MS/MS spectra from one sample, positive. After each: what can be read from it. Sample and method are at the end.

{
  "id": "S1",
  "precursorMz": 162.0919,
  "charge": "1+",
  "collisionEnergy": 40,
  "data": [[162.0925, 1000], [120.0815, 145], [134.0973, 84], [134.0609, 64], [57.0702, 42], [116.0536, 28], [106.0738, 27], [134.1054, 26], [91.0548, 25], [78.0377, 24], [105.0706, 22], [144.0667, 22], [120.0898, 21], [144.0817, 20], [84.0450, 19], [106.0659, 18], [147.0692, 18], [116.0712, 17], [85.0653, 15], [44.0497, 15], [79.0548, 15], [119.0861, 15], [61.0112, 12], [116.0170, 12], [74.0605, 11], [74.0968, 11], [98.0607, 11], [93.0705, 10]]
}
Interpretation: The ion is C10H12NO+. Confidence 1.00.
Peak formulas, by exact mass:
- m/z 44.0497 C2H6N+
- m/z 57.0702 C4H9+
- m/z 74.0605 C3H8NO+
- m/z 79.0548 C6H7+
- m/z 84.0450 C4H6NO+
- m/z 85.0653 C5H9O+
- m/z 91.0548 C7H7+
- m/z 93.0705 C7H9+
- m/z 98.0607 C5H8NO+
- m/z 105.0706 C8H9+
- m/z 106.0659 C7H8N+
- m/z 119.0861 C9H11+
- m/z 120.0815 C8H10N+
- m/z 134.0609 C8H8NO+
- m/z 134.0973 C9H12N+
- m/z 144.0817 C10H10N+
- m/z 147.0692 C9H9NO+•
- m/z 162.0925 precursor

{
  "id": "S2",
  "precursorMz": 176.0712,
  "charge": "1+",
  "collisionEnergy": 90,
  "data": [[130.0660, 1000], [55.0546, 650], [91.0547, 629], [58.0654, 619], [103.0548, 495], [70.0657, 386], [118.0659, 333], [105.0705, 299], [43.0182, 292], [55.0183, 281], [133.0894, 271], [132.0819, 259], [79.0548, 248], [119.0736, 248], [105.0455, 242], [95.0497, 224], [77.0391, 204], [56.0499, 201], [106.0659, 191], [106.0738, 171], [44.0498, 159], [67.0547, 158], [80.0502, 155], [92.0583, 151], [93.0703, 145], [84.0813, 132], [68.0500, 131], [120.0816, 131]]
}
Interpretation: Ion C10H10NO2+, likely [M+H]+ of C10H9NO2; structure open. Confidence 0.92.
Peak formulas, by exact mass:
- m/z 43.0182 C2H3O+
- m/z 44.0498 C2H6N+
- m/z 55.0183 C3H3O+
- m/z 55.0546 C4H7+
- m/z 56.0499 C3H6N+
- m/z 67.0547 C5H7+
- m/z 68.0500 C4H6N+
- m/z 77.0391 C6H5+
- m/z 79.0548 C6H7+
- m/z 80.0502 C5H6N+
- m/z 91.0547 C7H7+
- m/z 93.0703 C7H9+
- m/z 95.0497 C6H7O+
- m/z 103.0548 C8H7+
- m/z 105.0705 C8H9+
- m/z 106.0659 C7H8N+
- m/z 118.0659 C8H8N+
- m/z 119.0736 C8H9N+•
- m/z 120.0816 C8H10N+
- m/z 130.0660 C9H8N+
- m/z 132.0819 C9H10N+

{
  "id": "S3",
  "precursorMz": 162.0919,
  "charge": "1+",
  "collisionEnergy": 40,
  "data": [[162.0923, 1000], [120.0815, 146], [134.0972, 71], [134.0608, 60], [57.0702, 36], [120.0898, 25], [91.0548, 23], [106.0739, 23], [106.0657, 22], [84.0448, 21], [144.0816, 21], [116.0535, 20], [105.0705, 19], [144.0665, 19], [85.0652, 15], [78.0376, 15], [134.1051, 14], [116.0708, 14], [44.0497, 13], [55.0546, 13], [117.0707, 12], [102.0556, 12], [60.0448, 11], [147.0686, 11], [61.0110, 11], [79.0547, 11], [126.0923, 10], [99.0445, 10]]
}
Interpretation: The ion is C10H12NO+. Confidence 1.00.
Peak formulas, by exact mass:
- m/z 44.0497 C2H6N+
- m/z 55.0546 C4H7+
- m/z 57.0702 C4H9+
- m/z 60.0448 C2H6NO+
- m/z 79.0547 C6H7+
- m/z 84.0448 C4H6NO+
- m/z 85.0652 C5H9O+
- m/z 91.0548 C7H7+
- m/z 105.0705 C8H9+
- m/z 106.0657 C7H8N+
- m/z 117.0707 C9H9+
- m/z 120.0815 C8H10N+
- m/z 134.0608 C8H8NO+
- m/z 134.0972 C9H12N+
- m/z 144.0816 C10H10N+
- m/z 162.0923 precursor

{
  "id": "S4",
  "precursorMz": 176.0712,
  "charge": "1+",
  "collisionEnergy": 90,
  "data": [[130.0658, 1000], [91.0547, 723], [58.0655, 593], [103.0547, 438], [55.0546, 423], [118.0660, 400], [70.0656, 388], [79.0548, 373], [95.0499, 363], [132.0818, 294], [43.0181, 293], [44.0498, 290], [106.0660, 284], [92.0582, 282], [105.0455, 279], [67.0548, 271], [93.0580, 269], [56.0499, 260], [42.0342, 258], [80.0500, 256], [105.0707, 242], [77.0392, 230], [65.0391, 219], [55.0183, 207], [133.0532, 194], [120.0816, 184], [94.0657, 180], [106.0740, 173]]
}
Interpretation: Ion C10H10NO2+, likely [M+H]+ of C10H9NO2; structure open. Confidence 0.85.
Structure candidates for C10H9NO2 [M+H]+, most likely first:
- Indole-3-acetic acid, O=C(O)Cc1c[nH]c2ccccc12, p=16%
- none of these, p=84%
Peak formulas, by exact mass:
- m/z 42.0342 C2H4N+
- m/z 43.0181 C2H3O+
- m/z 44.0498 C2H6N+
- m/z 55.0183 C3H3O+
- m/z 55.0546 C4H7+
- m/z 56.0499 C3H6N+
- m/z 65.0391 C5H5+
- m/z 67.0548 C5H7+
- m/z 77.0392 C6H5+
- m/z 79.0548 C6H7+
- m/z 80.0500 C5H6N+
- m/z 91.0547 C7H7+
- m/z 93.0580 C6H7N+•
- m/z 94.0657 C6H8N+
- m/z 95.0499 C6H7O+
- m/z 103.0547 C8H7+
- m/z 105.0707 C8H9+
- m/z 106.0660 C7H8N+
- m/z 118.0660 C8H8N+
- m/z 120.0816 C8H10N+
- m/z 130.0658 C9H8N+
- m/z 132.0818 C9H10N+
- m/z 133.0532 C8H7NO+•

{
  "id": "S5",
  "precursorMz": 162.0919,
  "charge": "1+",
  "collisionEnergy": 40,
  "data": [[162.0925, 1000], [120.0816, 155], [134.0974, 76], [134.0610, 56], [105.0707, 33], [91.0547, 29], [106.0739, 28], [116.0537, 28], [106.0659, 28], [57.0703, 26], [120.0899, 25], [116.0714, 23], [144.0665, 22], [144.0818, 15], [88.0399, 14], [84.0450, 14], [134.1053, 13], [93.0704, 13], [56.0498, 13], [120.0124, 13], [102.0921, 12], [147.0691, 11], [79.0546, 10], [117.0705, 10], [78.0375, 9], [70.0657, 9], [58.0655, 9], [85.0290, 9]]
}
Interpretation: The ion is C10H12NO+. Confidence 1.00.
Peak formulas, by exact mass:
- m/z 56.0498 C3H6N+
- m/z 57.0703 C4H9+
- m/z 58.0655 C3H8N+
- m/z 70.0657 C4H8N+
- m/z 79.0546 C6H7+
- m/z 84.0450 C4H6NO+
- m/z 91.0547 C7H7+
- m/z 93.0704 C7H9+
- m/z 105.0707 C8H9+
- m/z 106.0659 C7H8N+
- m/z 117.0705 C9H9+
- m/z 120.0816 C8H10N+
- m/z 134.0610 C8H8NO+
- m/z 134.0974 C9H12N+
- m/z 144.0818 C10H10N+
- m/z 162.0925 precursor

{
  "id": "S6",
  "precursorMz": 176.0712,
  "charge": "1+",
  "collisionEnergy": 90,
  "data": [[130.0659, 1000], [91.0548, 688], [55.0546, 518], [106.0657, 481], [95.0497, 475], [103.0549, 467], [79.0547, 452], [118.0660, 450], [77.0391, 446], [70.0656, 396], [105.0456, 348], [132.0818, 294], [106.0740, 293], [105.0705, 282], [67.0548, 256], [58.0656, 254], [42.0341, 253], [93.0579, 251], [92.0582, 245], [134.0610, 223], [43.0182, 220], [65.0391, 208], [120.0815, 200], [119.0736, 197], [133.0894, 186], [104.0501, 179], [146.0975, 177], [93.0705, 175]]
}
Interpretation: Ion C10H10NO2+, likely [M+H]+ of C10H9NO2; structure open. Confidence 0.84.
Structure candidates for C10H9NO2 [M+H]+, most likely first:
- Indole-3-acetic acid, O=C(O)Cc1c[nH]c2ccccc12, p=45%
- 1,3a,4,8b-tetrahydrofuro[2,3-b]indol-2-one, O=C1CC2c3ccccc3NC2O1, p=3%
- none of these, p=52%
Peak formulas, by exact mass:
- m/z 42.0341 C2H4N+
- m/z 43.0182 C2H3O+
- m/z 55.0546 C4H7+
- m/z 65.0391 C5H5+
- m/z 67.0548 C5H7+
- m/z 77.0391 C6H5+
- m/z 79.0547 C6H7+
- m/z 91.0548 C7H7+
- m/z 93.0579 C6H7N+•
- m/z 93.0705 C7H9+
- m/z 95.0497 C6H7O+
- m/z 103.0549 C8H7+
- m/z 104.0501 C7H6N+
- m/z 105.0705 C8H9+
- m/z 106.0657 C7H8N+
- m/z 118.0660 C8H8N+
- m/z 119.0736 C8H9N+•
- m/z 120.0815 C8H10N+
- m/z 130.0659 C9H8N+
- m/z 132.0818 C9H10N+
- m/z 134.0610 C8H8NO+

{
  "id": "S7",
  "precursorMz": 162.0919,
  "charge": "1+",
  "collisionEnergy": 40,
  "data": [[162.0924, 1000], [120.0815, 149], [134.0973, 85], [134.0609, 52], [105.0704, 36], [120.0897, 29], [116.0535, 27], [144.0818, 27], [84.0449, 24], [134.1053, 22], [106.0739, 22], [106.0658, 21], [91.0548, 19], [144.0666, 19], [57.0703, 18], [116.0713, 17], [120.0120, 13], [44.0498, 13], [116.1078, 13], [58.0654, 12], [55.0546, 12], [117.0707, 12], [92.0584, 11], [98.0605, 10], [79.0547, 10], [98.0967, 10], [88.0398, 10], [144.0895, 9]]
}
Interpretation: The ion is C10H12NO+. Confidence 1.00.
Peak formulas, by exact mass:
- m/z 44.0498 C2H6N+
- m/z 55.0546 C4H7+
- m/z 57.0703 C4H9+
- m/z 58.0654 C3H8N+
- m/z 79.0547 C6H7+
- m/z 84.0449 C4H6NO+
- m/z 91.0548 C7H7+
- m/z 98.0605 C5H8NO+
- m/z 105.0704 C8H9+
- m/z 106.0658 C7H8N+
- m/z 117.0707 C9H9+
- m/z 120.0815 C8H10N+
- m/z 134.0609 C8H8NO+
- m/z 134.0973 C9H12N+
- m/z 144.0818 C10H10N+
- m/z 162.0924 precursor

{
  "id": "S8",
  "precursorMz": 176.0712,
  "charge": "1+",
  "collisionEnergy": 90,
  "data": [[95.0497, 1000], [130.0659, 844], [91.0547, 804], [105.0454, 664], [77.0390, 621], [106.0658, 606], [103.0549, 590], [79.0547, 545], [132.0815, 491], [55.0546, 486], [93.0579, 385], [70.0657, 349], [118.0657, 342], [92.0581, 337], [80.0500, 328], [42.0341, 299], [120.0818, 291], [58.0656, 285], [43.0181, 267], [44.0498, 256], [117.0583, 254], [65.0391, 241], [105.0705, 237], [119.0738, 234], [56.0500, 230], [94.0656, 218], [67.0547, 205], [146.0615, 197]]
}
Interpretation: The ion is C10H10NO2+. Confidence 1.00.
Peak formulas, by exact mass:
- m/z 42.0341 C2H4N+
- m/z 43.0181 C2H3O+
- m/z 44.0498 C2H6N+
- m/z 55.0546 C4H7+
- m/z 56.0500 C3H6N+
- m/z 65.0391 C5H5+
- m/z 67.0547 C5H7+
- m/z 77.0390 C6H5+
- m/z 79.0547 C6H7+
- m/z 80.0500 C5H6N+
- m/z 91.0547 C7H7+
- m/z 93.0579 C6H7N+•
- m/z 94.0656 C6H8N+
- m/z 95.0497 C6H7O+
- m/z 103.0549 C8H7+
- m/z 105.0705 C8H9+
- m/z 106.0658 C7H8N+
- m/z 117.0583 C8H7N+•
- m/z 118.0657 C8H8N+
- m/z 119.0738 C8H9N+•
- m/z 120.0818 C8H10N+
- m/z 130.0659 C9H8N+
- m/z 132.0815 C9H10N+
- m/z 146.0615 C9H8NO+

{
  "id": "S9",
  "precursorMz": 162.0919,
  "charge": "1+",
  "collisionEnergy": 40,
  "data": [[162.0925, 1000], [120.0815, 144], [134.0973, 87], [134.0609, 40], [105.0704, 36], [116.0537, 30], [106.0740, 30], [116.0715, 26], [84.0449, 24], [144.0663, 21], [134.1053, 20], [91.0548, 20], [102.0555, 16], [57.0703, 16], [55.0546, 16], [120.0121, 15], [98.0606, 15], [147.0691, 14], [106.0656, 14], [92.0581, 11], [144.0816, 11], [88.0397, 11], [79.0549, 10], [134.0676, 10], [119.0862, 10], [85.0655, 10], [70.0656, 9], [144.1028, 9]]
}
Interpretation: The ion is C10H12NO+. Confidence 1.00.
Peak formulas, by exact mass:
- m/z 55.0546 C4H7+
- m/z 57.0703 C4H9+
- m/z 70.0656 C4H8N+
- m/z 79.0549 C6H7+
- m/z 84.0449 C4H6NO+
- m/z 85.0655 C5H9O+
- m/z 91.0548 C7H7+
- m/z 98.0606 C5H8NO+
- m/z 105.0704 C8H9+
- m/z 106.0656 C7H8N+
- m/z 119.0862 C9H11+
- m/z 120.0815 C8H10N+
- m/z 134.0609 C8H8NO+
- m/z 134.0973 C9H12N+
- m/z 144.0816 C10H10N+
- m/z 162.0925 precursor

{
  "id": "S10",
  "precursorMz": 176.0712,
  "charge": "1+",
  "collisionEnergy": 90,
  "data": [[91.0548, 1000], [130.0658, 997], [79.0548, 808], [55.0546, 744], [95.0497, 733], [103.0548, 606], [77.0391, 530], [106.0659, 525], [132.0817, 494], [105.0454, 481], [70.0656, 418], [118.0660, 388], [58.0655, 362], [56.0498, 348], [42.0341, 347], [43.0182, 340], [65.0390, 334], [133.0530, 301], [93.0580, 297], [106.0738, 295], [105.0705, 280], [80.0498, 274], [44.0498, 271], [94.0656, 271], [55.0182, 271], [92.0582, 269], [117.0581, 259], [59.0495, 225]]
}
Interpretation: The ion is C10H10NO2+. Confidence 1.00.
Peak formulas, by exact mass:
- m/z 42.0341 C2H4N+
- m/z 43.0182 C2H3O+
- m/z 44.0498 C2H6N+
- m/z 55.0182 C3H3O+
- m/z 55.0546 C4H7+
- m/z 56.0498 C3H6N+
- m/z 65.0390 C5H5+
- m/z 77.0391 C6H5+
- m/z 79.0548 C6H7+
- m/z 80.0498 C5H6N+
- m/z 91.0548 C7H7+
- m/z 94.0656 C6H8N+
- m/z 95.0497 C6H7O+
- m/z 103.0548 C8H7+
- m/z 105.0705 C8H9+
- m/z 106.0659 C7H8N+
- m/z 117.0581 C8H7N+•
- m/z 118.0660 C8H8N+
- m/z 130.0658 C9H8N+
- m/z 132.0817 C9H10N+
- m/z 133.0530 C8H7NO+•

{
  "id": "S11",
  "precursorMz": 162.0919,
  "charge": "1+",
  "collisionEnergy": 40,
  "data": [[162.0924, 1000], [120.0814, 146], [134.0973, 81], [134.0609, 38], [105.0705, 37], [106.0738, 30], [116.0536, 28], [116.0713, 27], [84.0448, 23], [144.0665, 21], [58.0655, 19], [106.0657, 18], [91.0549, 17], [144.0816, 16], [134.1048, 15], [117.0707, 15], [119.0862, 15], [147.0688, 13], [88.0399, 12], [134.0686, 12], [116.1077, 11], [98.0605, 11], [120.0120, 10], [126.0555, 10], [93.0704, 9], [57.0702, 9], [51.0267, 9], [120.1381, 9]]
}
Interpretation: The ion is C10H12NO+. Confidence 1.00.
Peak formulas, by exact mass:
- m/z 57.0702 C4H9+
- m/z 58.0655 C3H8N+
- m/z 84.0448 C4H6NO+
- m/z 91.0549 C7H7+
- m/z 93.0704 C7H9+
- m/z 98.0605 C5H8NO+
- m/z 105.0705 C8H9+
- m/z 106.0657 C7H8N+
- m/z 117.0707 C9H9+
- m/z 119.0862 C9H11+
- m/z 120.0814 C8H10N+
- m/z 134.0609 C8H8NO+
- m/z 134.0973 C9H12N+
- m/z 144.0816 C10H10N+
- m/z 162.0924 precursor

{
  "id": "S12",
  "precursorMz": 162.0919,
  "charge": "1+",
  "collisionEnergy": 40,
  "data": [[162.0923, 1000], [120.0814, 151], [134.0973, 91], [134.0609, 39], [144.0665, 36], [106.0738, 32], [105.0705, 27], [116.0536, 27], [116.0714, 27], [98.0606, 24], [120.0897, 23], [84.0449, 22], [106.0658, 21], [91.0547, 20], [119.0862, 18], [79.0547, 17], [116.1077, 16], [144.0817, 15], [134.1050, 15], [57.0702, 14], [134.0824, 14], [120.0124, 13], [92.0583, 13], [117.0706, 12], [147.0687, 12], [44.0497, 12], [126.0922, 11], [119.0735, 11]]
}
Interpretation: The ion is C10H12NO+. Confidence 1.00.
Peak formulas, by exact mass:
- m/z 44.0497 C2H6N+
- m/z 57.0702 C4H9+
- m/z 79.0547 C6H7+
- m/z 84.0449 C4H6NO+
- m/z 91.0547 C7H7+
- m/z 98.0606 C5H8NO+
- m/z 105.0705 C8H9+
- m/z 106.0658 C7H8N+
- m/z 117.0706 C9H9+
- m/z 119.0862 C9H11+
- m/z 120.0814 C8H10N+
- m/z 134.0609 C8H8NO+
- m/z 134.0973 C9H12N+
- m/z 144.0817 C10H10N+
- m/z 162.0923 precursor

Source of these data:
Instrument: Thermo Orbitrap Exploris 480
Study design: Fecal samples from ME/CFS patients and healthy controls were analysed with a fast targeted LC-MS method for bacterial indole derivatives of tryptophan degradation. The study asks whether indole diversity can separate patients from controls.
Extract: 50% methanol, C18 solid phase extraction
Clinical group: ME/CFS patient
Material: feces
Sample metadata: sample source: Fecal sample; condition: MECFS
Study: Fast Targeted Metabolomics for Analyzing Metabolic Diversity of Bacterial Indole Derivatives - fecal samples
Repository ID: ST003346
